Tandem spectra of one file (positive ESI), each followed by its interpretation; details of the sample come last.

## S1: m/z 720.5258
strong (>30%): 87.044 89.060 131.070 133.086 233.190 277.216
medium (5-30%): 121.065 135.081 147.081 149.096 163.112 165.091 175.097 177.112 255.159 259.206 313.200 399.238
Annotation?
Ion C38H74NO11+, likely [M+NH4]+ of C38H70O11; structure open. tR 655 s.
Peak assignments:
  313.200 = C17H29O5+
  277.216 = C18H29O2+
  259.206 = C18H27O+
  255.159 = C14H23O4+
  233.190 = C16H25O+
  175.097 = C8H15O4+
  165.091 = C10H13O2+
  163.112 = C11H15O+
  149.096 = C10H13O+
  147.081 = C10H11O+
  135.081 = C9H11O+
  131.070 = C6H11O3+
  121.065 = C8H9O+
  87.044 = C4H7O2+

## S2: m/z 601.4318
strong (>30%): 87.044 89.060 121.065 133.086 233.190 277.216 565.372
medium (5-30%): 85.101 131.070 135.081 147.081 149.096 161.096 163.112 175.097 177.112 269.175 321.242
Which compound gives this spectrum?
The ion is C33H61O9+. Another ion of the same compound would help confirm this. tR 649 s.
Peak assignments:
  321.242 = C20H33O3+
  277.216 = C18H29O2+
  269.175 = C15H25O4+
  233.190 = C16H25O+
  175.097 = C8H15O4+
  163.112 = C11H15O+
  161.096 = C11H13O+
  149.096 = C10H13O+
  147.081 = C10H11O+
  135.081 = C9H11O+
  131.070 = C6H11O3+
  121.065 = C8H9O+
  87.044 = C4H7O2+
  85.101 = C6H13+

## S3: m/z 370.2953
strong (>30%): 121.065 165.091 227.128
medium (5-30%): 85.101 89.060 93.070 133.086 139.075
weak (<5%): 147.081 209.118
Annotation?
Ion C21H40NO4+, likely [M+NH4]+ of C21H36O4; structure open. Likely class: Phenol ethers. tR 642 s.
Candidates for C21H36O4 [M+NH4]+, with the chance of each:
  CCCCCCC(C)(C)c1ccc(OCCOCCOCCO)cc1 (0.29)
  something else (0.71)
Peak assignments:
  227.128 = C12H19O4+
  165.091 = C10H13O2+
  147.081 = C10H11O+
  139.075 = C8H11O2+
  121.065 = C8H9O+
  93.070 = C7H9+
  85.101 = C6H13+

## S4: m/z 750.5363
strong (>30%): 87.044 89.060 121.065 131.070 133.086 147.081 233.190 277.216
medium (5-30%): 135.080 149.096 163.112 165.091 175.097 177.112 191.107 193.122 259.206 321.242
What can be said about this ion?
Ion C39H76NO12+, likely [M+NH4]+ of C39H72O12; structure open. tR 644 s.
Peak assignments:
  321.242 = C20H33O3+
  277.216 = C18H29O2+
  259.206 = C18H27O+
  233.190 = C16H25O+
  193.122 = C12H17O2+
  191.107 = C12H15O2+
  177.112 = C8H17O4+
  175.097 = C8H15O4+
  165.091 = C10H13O2+
  163.112 = C11H15O+
  149.096 = C10H13O+
  147.081 = C10H11O+
  135.080 = C9H11O+
  133.086 = C6H13O3+
  131.070 = C6H11O3+
  121.065 = C8H9O+
  89.060 = C4H9O2+
  87.044 = C4H7O2+

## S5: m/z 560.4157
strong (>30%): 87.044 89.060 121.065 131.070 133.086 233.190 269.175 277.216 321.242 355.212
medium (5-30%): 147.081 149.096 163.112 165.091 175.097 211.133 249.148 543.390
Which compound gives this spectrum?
Ion C30H58NO8+, likely [M+NH4]+ of C30H54O8; structure open. tR 643 s.
Peak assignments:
  543.390 = C30H55O8+ loss of NH3
  277.216 = C18H29O2+
  269.175 = C15H25O4+
  249.148 = C15H21O3+
  233.190 = C16H25O+
  211.133 = C12H19O3+
  175.097 = C8H15O4+
  165.091 = C10H13O2+
  163.112 = C11H15O+
  149.096 = C10H13O+
  147.081 = C10H11O+
  131.070 = C6H11O3+
  121.065 = C8H9O+
  87.044 = C4H7O2+

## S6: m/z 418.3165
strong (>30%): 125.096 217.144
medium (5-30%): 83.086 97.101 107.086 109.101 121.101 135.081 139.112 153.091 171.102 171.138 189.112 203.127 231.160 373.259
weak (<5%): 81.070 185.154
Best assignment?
The ion is C22H44NO6+. Likely class: Fatty Acyls. tR 661 s.
Peak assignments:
  373.259 = C20H37O6+ loss of C2H7N
  231.160 = C12H23O4+
  217.144 = C11H21O4+
  203.127 = C10H19O4+
  189.112 = C9H17O4+
  185.154 = C11H21O2+
  171.138 = C10H19O2+
  171.102 = C9H15O3+
  153.091 = C9H13O2+
  139.112 = C9H15O+
  135.081 = C9H11O+
  125.096 = C8H13O+
  121.101 = C9H13+
  109.101 = C8H13+
  107.086 = C8H11+
  97.101 = C7H13+
  83.086 = C6H11+
  81.070 = C6H9+

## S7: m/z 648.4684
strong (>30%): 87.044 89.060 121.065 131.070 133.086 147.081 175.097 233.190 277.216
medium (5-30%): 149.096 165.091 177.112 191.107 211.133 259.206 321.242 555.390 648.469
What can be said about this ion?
Ion C34H66NO10+, likely [M+NH4]+ of C34H62O10; structure open. tR 639 s.
Peak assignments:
  648.469 = C34H66NO10+ (precursor)
  555.390 = C31H55O8+ loss of C3H11NO2
  321.242 = C20H33O3+
  277.216 = C18H29O2+
  259.206 = C18H27O+
  233.190 = C16H25O+
  211.133 = C12H19O3+
  191.107 = C12H15O2+
  175.097 = C8H15O4+
  165.091 = C10H13O2+
  149.096 = C10H13O+
  147.081 = C10H11O+
  131.070 = C6H11O3+
  121.065 = C8H9O+
  87.044 = C4H7O2+

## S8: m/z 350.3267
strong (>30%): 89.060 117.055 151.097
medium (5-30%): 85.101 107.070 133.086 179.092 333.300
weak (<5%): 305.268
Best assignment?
Ion C19H44NO4+, likely [M+NH4]+ of C19H40O4; structure open. Likely class: Organooxygen compounds. tR 660 s.
Candidates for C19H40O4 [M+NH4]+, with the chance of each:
  2-[2-(2-tridecoxyethoxy)ethoxy]ethanol, CCCCCCCCCCCCCOCCOCCOCCO (0.48)
  something else (0.52)
Peak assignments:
  333.300 = C19H41O4+ loss of NH3
  305.268 = C17H37O4+ loss of C2H7N
  151.097 = C6H15O4+
  117.055 = C5H9O3+
  107.070 = C4H11O3+
  85.101 = C6H13+

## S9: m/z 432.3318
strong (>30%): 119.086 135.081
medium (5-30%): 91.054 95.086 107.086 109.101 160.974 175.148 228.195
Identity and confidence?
The ion is C23H46NO6+. tR 653 s.
Peak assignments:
  228.195 = C13H26NO2+
  175.148 = C13H19+
  135.081 = C9H11O+
  119.086 = C9H11+
  109.101 = C8H13+
  107.086 = C8H11+
  95.086 = C7H11+
  91.054 = C7H7+

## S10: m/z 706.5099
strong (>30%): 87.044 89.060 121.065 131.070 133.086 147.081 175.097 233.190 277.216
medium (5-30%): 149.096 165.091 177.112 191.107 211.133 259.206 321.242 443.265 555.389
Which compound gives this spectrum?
Ion C37H72NO11+, likely [M+NH4]+ of C37H68O11; structure open. tR 647 s.
Peak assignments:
  321.242 = C20H33O3+
  277.216 = C18H29O2+
  259.206 = C18H27O+
  233.190 = C16H25O+
  211.133 = C12H19O3+
  191.107 = C12H15O2+
  175.097 = C8H15O4+
  165.091 = C10H13O2+
  149.096 = C10H13O+
  147.081 = C10H11O+
  131.070 = C6H11O3+
  121.065 = C8H9O+
  87.044 = C4H7O2+

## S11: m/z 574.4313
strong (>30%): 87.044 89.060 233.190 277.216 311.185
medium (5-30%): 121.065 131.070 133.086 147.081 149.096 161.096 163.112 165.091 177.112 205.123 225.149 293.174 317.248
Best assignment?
Ion C31H60NO8+, likely [M+NH4]+ of C31H56O8; structure open. tR 649 s.
Peak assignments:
  311.185 = C17H27O5+
  293.174 = C17H25O4+
  277.216 = C18H29O2+
  233.190 = C16H25O+
  225.149 = C13H21O3+
  205.123 = C13H17O2+
  165.091 = C10H13O2+
  163.112 = C11H15O+
  161.096 = C11H13O+
  149.096 = C10H13O+
  147.081 = C10H11O+
  131.070 = C6H11O3+
  121.065 = C8H9O+
  87.044 = C4H7O2+

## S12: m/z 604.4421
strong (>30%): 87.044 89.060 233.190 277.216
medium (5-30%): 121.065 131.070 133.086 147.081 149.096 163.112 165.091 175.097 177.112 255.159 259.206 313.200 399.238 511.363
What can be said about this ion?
Ion C32H62NO9+, likely [M+NH4]+ of C32H58O9; structure open. tR 641 s.
Peak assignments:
  511.363 = C29H51O7+ loss of C3H11NO2
  313.200 = C17H29O5+
  277.216 = C18H29O2+
  259.206 = C18H27O+
  255.159 = C14H23O4+
  233.190 = C16H25O+
  175.097 = C8H15O4+
  165.091 = C10H13O2+
  163.112 = C11H15O+
  149.096 = C10H13O+
  147.081 = C10H11O+
  131.070 = C6H11O3+
  121.065 = C8H9O+
  87.044 = C4H7O2+

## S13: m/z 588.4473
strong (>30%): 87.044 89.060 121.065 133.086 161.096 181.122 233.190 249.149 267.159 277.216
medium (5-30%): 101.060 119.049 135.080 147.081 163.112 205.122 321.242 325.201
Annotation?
Ion C32H62NO8+, likely [M+NH4]+ of C32H58O8; structure open. tR 659 s.
Candidates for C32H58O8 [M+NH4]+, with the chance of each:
  CCCCOCCOCCOCCOCCOCCOCCOCCOc1ccc(C(C)(C)CC(C)(C)C)cc1 (in silico) (0.06)
  CCCCCCCCc1ccc(OCCOCCOCCOCCOCCOCCOCCOCCCC)cc1 (0.04)
  CCCCCCCCCCCCc1ccc(OCCOCCOCCOCCOCCOCCOCCO)cc1 (0.04)
  something else (0.86)
Peak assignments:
  321.242 = C20H33O3+
  277.216 = C18H29O2+
  267.159 = C15H23O4+
  249.149 = C15H21O3+
  233.190 = C16H25O+
  205.122 = C13H17O2+
  181.122 = C11H17O2+
  163.112 = C11H15O+
  161.096 = C11H13O+
  147.081 = C10H11O+
  135.080 = C9H11O+
  121.065 = C8H9O+
  119.049 = C8H7O+
  101.060 = C5H9O2+
  87.044 = C4H7O2+

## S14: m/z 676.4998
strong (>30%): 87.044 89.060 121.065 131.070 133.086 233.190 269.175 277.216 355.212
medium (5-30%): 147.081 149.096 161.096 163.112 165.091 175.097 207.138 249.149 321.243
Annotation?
Ion C36H70NO10+, likely [M+NH4]+ of C36H66O10; structure open. tR 657 s.
Candidates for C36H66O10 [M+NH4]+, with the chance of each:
  CCCCCCCCCCCCc1ccc(OCCOCCOCCOCCOCCOCCOCCOCCOCCO)cc1 (0.07)
  CCCCOCCOCCOCCOCCOCCOCCOCCOCCOCCOc1ccc(C(C)(C)CC(C)(C)C)cc1 (in silico) (0.05)
  CCCCCCCCc1ccc(OCCOCCOCCOCCOCCOCCOCCOCCOCCOCCCC)cc1 (0.04)
  something else (0.84)
Peak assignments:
  355.212 = C19H31O6+
  321.243 = C20H33O3+
  277.216 = C18H29O2+
  269.175 = C15H25O4+
  249.149 = C15H21O3+
  233.190 = C16H25O+
  207.138 = C13H19O2+
  175.097 = C8H15O4+
  165.091 = C10H13O2+
  163.112 = C11H15O+
  161.096 = C11H13O+
  149.096 = C10H13O+
  147.081 = C10H11O+
  131.070 = C6H11O3+
  121.065 = C8H9O+
  87.044 = C4H7O2+

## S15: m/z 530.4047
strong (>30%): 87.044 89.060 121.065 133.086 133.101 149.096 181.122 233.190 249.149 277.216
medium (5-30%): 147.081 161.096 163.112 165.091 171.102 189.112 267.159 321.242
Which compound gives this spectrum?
Ion C29H56NO7+, likely [M+NH4]+ of C29H52O7; structure open. tR 651 s.
Peak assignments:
  277.216 = C18H29O2+
  267.159 = C15H23O4+
  249.149 = C15H21O3+
  233.190 = C16H25O+
  189.112 = C9H17O4+
  181.122 = C11H17O2+
  171.102 = C9H15O3+
  165.091 = C10H13O2+
  163.112 = C11H15O+
  161.096 = C11H13O+
  149.096 = C10H13O+
  147.081 = C10H11O+
  133.101 = C10H13+
  121.065 = C8H9O+
  87.044 = C4H7O2+

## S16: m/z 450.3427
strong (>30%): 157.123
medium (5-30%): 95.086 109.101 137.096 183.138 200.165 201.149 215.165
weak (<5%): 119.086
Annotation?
Ion formula probably C23H48NO7+. tR 658 s.
Peak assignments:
  215.165 = C12H23O3+
  201.149 = C11H21O3+
  200.165 = C11H22NO2+
  183.138 = C11H19O2+
  157.123 = C9H17O2+
  137.096 = C9H13O+
  119.086 = C9H11+
  109.101 = C8H13+
  95.086 = C7H11+

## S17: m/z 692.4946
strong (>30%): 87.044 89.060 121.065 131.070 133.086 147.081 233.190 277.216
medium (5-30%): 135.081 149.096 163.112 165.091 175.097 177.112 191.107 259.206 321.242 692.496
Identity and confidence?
Ion C36H70NO11+, likely [M+NH4]+ of C36H66O11; structure open. tR 637 s.
Candidates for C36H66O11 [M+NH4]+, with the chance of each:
  CCCCCCCCCc1ccc(OCCOCCOCCOCCOCCOCCOCCOCCOCCOCCOC)cc1 (0.10)
  something else (0.90)
Peak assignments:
  692.496 = C36H70NO11+ (precursor)
  321.242 = C20H33O3+
  277.216 = C18H29O2+
  259.206 = C18H27O+
  233.190 = C16H25O+
  191.107 = C12H15O2+
  177.112 = C8H17O4+
  175.097 = C8H15O4+
  165.091 = C10H13O2+
  163.112 = C11H15O+
  149.096 = C10H13O+
  147.081 = C10H11O+
  135.081 = C9H11O+
  133.086 = C6H13O3+
  131.070 = C6H11O3+
  121.065 = C8H9O+
  89.060 = C4H9O2+
  87.044 = C4H7O2+

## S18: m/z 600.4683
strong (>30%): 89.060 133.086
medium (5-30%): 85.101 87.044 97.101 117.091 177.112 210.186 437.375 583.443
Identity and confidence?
Ion C30H66NO10+, likely [M+NH4]+ of C30H62O10; structure open. Likely class: Organooxygen compounds. tR 650 s.
Candidates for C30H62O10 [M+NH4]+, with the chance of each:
  CCCCCCCCCCOCC(C)OCC(C)OCCOCCOCCOCCOCCOCCOCCO (0.51)
  Polidocanol, CCCCCCCCCCCCOCCOCCOCCOCCOCCOCCOCCOCCOCCO (0.03)
  something else (0.46)
Peak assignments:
  583.443 = C30H63O10+ loss of NH3
  210.186 = C13H24NO+
  177.112 = C8H17O4+
  133.086 = C6H13O3+
  117.091 = C6H13O2+
  97.101 = C7H13+
  89.060 = C4H9O2+
  87.044 = C4H7O2+
  85.101 = C6H13+

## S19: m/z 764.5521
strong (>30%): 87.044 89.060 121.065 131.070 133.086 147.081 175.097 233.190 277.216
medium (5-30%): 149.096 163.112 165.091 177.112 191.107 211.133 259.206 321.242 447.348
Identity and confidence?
Ion C40H78NO12+, likely [M+NH4]+ of C40H74O12; structure open. tR 654 s.
Peak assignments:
  321.242 = C20H33O3+
  277.216 = C18H29O2+
  259.206 = C18H27O+
  233.190 = C16H25O+
  211.133 = C12H19O3+
  191.107 = C12H15O2+
  177.112 = C8H17O4+
  175.097 = C8H15O4+
  165.091 = C10H13O2+
  163.112 = C11H15O+
  149.096 = C10H13O+
  147.081 = C10H11O+
  133.086 = C6H13O3+
  131.070 = C6H11O3+
  121.065 = C8H9O+
  89.060 = C4H9O2+
  87.044 = C4H7O2+

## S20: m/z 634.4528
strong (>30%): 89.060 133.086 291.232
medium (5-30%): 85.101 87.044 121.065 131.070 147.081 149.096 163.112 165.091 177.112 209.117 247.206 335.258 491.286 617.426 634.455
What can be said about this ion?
[M+NH4]+, C33H60O10, CCCCCCCCCc1ccc(OCCOCCOCCOCCOCCOCCOCCOCCOCCO)cc1, Nonoxynol-9 [level 2]. Class: Phenol ethers. tR 639 s.
Peak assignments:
  634.455 = C33H64NO10+ (precursor)
  617.426 = C33H61O10+ loss of NH3
  491.286 = C24H43O10+
  335.258 = C21H35O3+
  291.232 = C19H31O2+
  247.206 = C17H27O+
  209.117 = C12H17O3+
  177.112 = C8H17O4+
  165.091 = C10H13O2+
  163.112 = C11H15O+
  149.096 = C10H13O+
  147.081 = C10H11O+
  133.086 = C6H13O3+
  131.070 = C6H11O3+
  121.065 = C8H9O+
  89.060 = C4H9O2+
  87.044 = C4H7O2+
  85.101 = C6H13+

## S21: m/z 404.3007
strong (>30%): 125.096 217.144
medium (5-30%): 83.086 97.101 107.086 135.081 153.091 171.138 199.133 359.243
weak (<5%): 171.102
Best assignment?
Ion C21H42NO6+, likely [M+NH4]+ of C21H38O6; structure open. Likely class: Fatty Acyls. tR 652 s.
Candidates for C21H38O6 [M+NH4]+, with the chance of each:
  CCOC(=O)CCCCCCCOC(=O)CCCCCCCC(=O)OCC (in silico) (0.12)
  CCOC(=O)CCCCCCCC(=O)OCCCCCCCCCC(=O)O (in silico) (0.07)
  something else (0.81)
Peak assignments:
  359.243 = C19H35O6+ loss of C2H7N
  217.144 = C11H21O4+
  199.133 = C11H19O3+
  171.138 = C10H19O2+
  171.102 = C9H15O3+
  153.091 = C9H13O2+
  135.081 = C9H11O+
  125.096 = C8H13O+
  107.086 = C8H11+
  97.101 = C7H13+
  83.086 = C6H11+

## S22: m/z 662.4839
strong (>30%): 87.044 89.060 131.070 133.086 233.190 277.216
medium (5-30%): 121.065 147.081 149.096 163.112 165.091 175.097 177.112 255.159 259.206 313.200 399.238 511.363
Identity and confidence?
Ion C35H68NO10+, likely [M+NH4]+ of C35H64O10; structure open. tR 648 s.
Peak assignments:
  313.200 = C17H29O5+
  277.216 = C18H29O2+
  259.206 = C18H27O+
  255.159 = C14H23O4+
  233.190 = C16H25O+
  175.097 = C8H15O4+
  165.091 = C10H13O2+
  163.112 = C11H15O+
  149.096 = C10H13O+
  147.081 = C10H11O+
  131.070 = C6H11O3+
  121.065 = C8H9O+
  87.044 = C4H7O2+

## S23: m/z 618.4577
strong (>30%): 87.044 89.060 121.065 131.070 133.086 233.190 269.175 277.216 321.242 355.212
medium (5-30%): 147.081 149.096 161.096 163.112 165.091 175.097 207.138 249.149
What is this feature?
Ion C33H64NO9+, likely [M+NH4]+ of C33H60O9; structure open. tR 650 s.
Peak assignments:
  321.242 = C20H33O3+
  277.216 = C18H29O2+
  269.175 = C15H25O4+
  249.149 = C15H21O3+
  233.190 = C16H25O+
  207.138 = C13H19O2+
  175.097 = C8H15O4+
  165.091 = C10H13O2+
  163.112 = C11H15O+
  161.096 = C11H13O+
  149.096 = C10H13O+
  147.081 = C10H11O+
  131.070 = C6H11O3+
  121.065 = C8H9O+
  87.044 = C4H7O2+

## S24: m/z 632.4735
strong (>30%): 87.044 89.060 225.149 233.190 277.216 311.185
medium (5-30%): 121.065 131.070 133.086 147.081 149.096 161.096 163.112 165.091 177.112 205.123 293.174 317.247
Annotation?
Ion C34H66NO9+, likely [M+NH4]+ of C34H62O9; structure open. tR 659 s.
Peak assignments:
  317.247 = C21H33O2+
  311.185 = C17H27O5+
  293.174 = C17H25O4+
  277.216 = C18H29O2+
  233.190 = C16H25O+
  225.149 = C13H21O3+
  205.123 = C13H17O2+
  165.091 = C10H13O2+
  163.112 = C11H15O+
  161.096 = C11H13O+
  149.096 = C10H13O+
  147.081 = C10H11O+
  131.070 = C6H11O3+
  121.065 = C8H9O+
  87.044 = C4H7O2+

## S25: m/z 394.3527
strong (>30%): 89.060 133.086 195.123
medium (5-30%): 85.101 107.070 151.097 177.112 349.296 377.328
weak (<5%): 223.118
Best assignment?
Ion C21H48NO5+, likely [M+NH4]+ of C21H44O5; structure open. Likely class: Organooxygen compounds. tR 657 s.
Candidates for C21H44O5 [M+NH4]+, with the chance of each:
  2-[2-[2-(2-tridecoxyethoxy)ethoxy]ethoxy]ethanol, CCCCCCCCCCCCCOCCOCCOCCOCCO (0.13)
  2-[2-[2-(2-tridecan-7-yloxyethoxy)ethoxy]ethoxy]ethanol, CCCCCCC(CCCCCC)OCCOCCOCCOCCO (0.06)
  CCCCCCCCCCCC(C)OCCOCCOCCOCCO (in silico) (0.04)
  something else (0.77)
Peak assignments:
  377.328 = C21H45O5+ loss of NH3
  349.296 = C19H41O5+ loss of C2H7N
  195.123 = C8H19O5+
  151.097 = C6H15O4+
  107.070 = C4H11O3+
  85.101 = C6H13+

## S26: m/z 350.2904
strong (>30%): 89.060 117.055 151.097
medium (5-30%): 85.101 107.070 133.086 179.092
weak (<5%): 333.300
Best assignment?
Ion C18H40NO5+, likely [M+NH4]+ of C18H36O5; structure open. Likely class: Carboxylic acids and derivatives. tR 661 s.
Candidates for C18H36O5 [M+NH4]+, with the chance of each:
  CCCCCCCCCCCOCCOCCOCC(=O)OC (in silico) (0.08)
  CCCCCCCCCCCOCCOCCOCCOC=O (in silico) (0.04)
  something else (0.88)
Peak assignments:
  179.092 = C7H15O5+
  151.097 = C6H15O4+
  117.055 = C5H9O3+
  107.070 = C4H11O3+
  85.101 = C6H13+

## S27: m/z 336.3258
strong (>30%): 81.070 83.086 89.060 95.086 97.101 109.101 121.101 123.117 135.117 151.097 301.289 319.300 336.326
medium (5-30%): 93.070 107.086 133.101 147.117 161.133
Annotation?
The ion is C22H42NO+. tR 657 s.
Peak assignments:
  336.326 = C22H42NO+ (precursor)
  319.300 = C22H39O+ loss of NH3
  301.289 = C22H37+ loss of H2O + NH3
  161.133 = C12H17+
  147.117 = C11H15+
  135.117 = C10H15+
  133.101 = C10H13+
  123.117 = C9H15+
  121.101 = C9H13+
  109.101 = C8H13+
  107.086 = C8H11+
  97.101 = C7H13+
  95.086 = C7H11+
  93.070 = C7H9+
  83.086 = C6H11+
  81.070 = C6H9+

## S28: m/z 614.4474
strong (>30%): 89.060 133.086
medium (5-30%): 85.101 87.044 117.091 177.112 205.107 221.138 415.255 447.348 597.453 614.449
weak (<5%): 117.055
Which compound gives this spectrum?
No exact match. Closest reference: Polidocanol, CCCCCCCCCCCCOCCOCCOCCOCCOCCOCCOCCOCCOCCO ([M+NH4]+ 600.4681), shifted by +13.9793 (+O -H2). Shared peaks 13, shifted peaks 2. Likely C30H60O11, observed as [M+NH4]+. The link is tentative. tR 652 s.
Peak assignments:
  614.449 = C30H64NO11+ (precursor)
  415.255 = C18H39O10+
  221.138 = C10H21O5+
  177.112 = C8H17O4+
  133.086 = C6H13O3+
  117.091 = C6H13O2+
  89.060 = C4H9O2+
  87.044 = C4H7O2+
  85.101 = C6H13+

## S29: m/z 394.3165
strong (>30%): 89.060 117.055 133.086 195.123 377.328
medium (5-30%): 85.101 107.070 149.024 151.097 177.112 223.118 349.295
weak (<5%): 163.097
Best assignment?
Ion C20H44NO6+, likely [M+NH4]+ of C20H40O6; structure open. Likely class: Carboxylic acids and derivatives. tR 659 s.
Candidates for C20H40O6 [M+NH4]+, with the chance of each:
  CCCCCCCCCCCOCCOCCOCCOCC(=O)OC (in silico) (0.12)
  something else (0.88)
Peak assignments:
  349.295 = C19H41O5+ loss of CH3NO
  223.118 = C9H19O6+
  195.123 = C8H19O5+
  177.112 = C8H17O4+
  163.097 = C7H15O4+
  151.097 = C6H15O4+
  133.086 = C6H13O3+
  117.055 = C5H9O3+
  107.070 = C4H11O3+
  89.060 = C4H9O2+
  85.101 = C6H13+

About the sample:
MS platform: Q-Exactive
Run type: blank
Method: Q-Exactive LC-MS/MS
Study: DOM Scripps Pier - 02162016
